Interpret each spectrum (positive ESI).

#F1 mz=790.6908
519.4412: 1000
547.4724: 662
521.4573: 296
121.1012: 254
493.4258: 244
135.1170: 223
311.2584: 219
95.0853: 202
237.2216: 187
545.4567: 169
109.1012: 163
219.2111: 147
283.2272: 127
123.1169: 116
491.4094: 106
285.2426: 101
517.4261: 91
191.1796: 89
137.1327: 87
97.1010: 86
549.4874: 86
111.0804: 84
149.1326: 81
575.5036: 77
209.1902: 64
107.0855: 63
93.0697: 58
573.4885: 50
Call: Lipid: TG 46:3 (C49H88O6, [M+NH4]+). Sum composition; the individual chains are not resolved. Retention time: 26.4 min.
Peak assignments: 575.5036 C37H67O4+; 573.4885 C37H65O4+; 549.4874 C35H65O4+; 547.4724 C35H63O4+; 545.4567 C35H61O4+; 521.4573 C33H61O4+; 519.4412 C33H59O4+; 517.4261 C33H57O4+; 493.4258 C31H57O4+; 491.4094 C31H55O4+; 311.2584 C19H35O3+; 285.2426 C17H33O3+; 283.2272 C17H31O3+; 237.2216 C16H29O+; 219.2111 C16H27+; 209.1902 C14H25O+; 191.1796 C14H23+; 149.1326 C11H17+; 137.1327 C10H17+; 135.1170 C10H15+; 123.1169 C9H15+; 121.1012 C9H13+; 111.0804 C7H11O+; 109.1012 C8H13+; 107.0855 C8H11+; 97.1010 C7H13+; 95.0853 C7H11+; 93.0697 C7H9+

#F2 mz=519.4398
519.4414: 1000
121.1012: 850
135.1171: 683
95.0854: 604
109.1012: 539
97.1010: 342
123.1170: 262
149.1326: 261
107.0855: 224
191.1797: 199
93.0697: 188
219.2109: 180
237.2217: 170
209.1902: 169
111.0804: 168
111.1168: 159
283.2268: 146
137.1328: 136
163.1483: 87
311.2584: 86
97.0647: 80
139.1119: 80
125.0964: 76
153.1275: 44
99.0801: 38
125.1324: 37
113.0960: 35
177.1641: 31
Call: Composition C33H59O4+; not identified further. Likely class: Glycerolipids. Confidence 0.96. Retention time: 26.3 min.
Peak assignments: 519.4414 C33H59O4+ (precursor); 311.2584 C19H35O3+; 283.2268 C17H31O3+; 237.2217 C16H29O+; 219.2109 C16H27+; 209.1902 C14H25O+; 191.1797 C14H23+; 163.1483 C12H19+; 153.1275 C10H17O+; 149.1326 C11H17+; 139.1119 C9H15O+; 137.1328 C10H17+; 135.1171 C10H15+; 125.1324 C9H17+; 125.0964 C8H13O+; 123.1170 C9H15+; 121.1012 C9H13+; 113.0960 C7H13O+; 111.1168 C8H15+; 111.0804 C7H11O+; 109.1012 C8H13+; 107.0855 C8H11+; 99.0801 C6H11O+; 97.1010 C7H13+; 97.0647 C6H9O+; 95.0854 C7H11+; 93.0697 C7H9+

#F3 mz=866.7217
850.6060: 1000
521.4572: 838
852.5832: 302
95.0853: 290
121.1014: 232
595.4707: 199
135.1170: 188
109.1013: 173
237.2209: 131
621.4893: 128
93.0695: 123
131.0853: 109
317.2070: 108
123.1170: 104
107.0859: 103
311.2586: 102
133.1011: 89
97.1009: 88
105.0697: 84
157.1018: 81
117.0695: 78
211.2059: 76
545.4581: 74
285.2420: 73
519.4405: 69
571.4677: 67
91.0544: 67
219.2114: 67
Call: triacylglycerol; TG 52:7; C55H92O6; [M+NH4]+. Only the total of carbons and double bonds is known. Retention time: 26.4 min.
Peak assignments: 621.4893 C41H65O4+; 595.4707 C39H63O4+; 545.4581 C35H61O4+; 521.4572 C33H61O4+; 519.4405 C33H59O4+; 311.2586 C19H35O3+; 285.2420 C17H33O3+; 237.2209 C16H29O+; 219.2114 C16H27+; 211.2059 C14H27O+; 157.1018 C12H13+; 135.1170 C10H15+; 133.1011 C10H13+; 131.0853 C10H11+; 123.1170 C9H15+; 121.1014 C9H13+; 117.0695 C9H9+; 109.1013 C8H13+; 107.0859 C8H11+; 105.0697 C8H9+; 97.1009 C7H13+; 95.0853 C7H11+; 93.0695 C7H9+; 91.0544 C7H7+

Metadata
Organism: Homo sapiens
MS platform: LTQ Orbitrap Velos
Study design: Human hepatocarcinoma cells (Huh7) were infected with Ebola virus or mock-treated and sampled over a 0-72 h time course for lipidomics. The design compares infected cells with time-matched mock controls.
Treatment: mock infection (no virus)
Extract: chloroform/methanol lipid phase (MPLEx)
Time: 48 h
Method: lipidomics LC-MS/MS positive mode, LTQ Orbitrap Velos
Material: hepatocarcinoma cell line cells
Study: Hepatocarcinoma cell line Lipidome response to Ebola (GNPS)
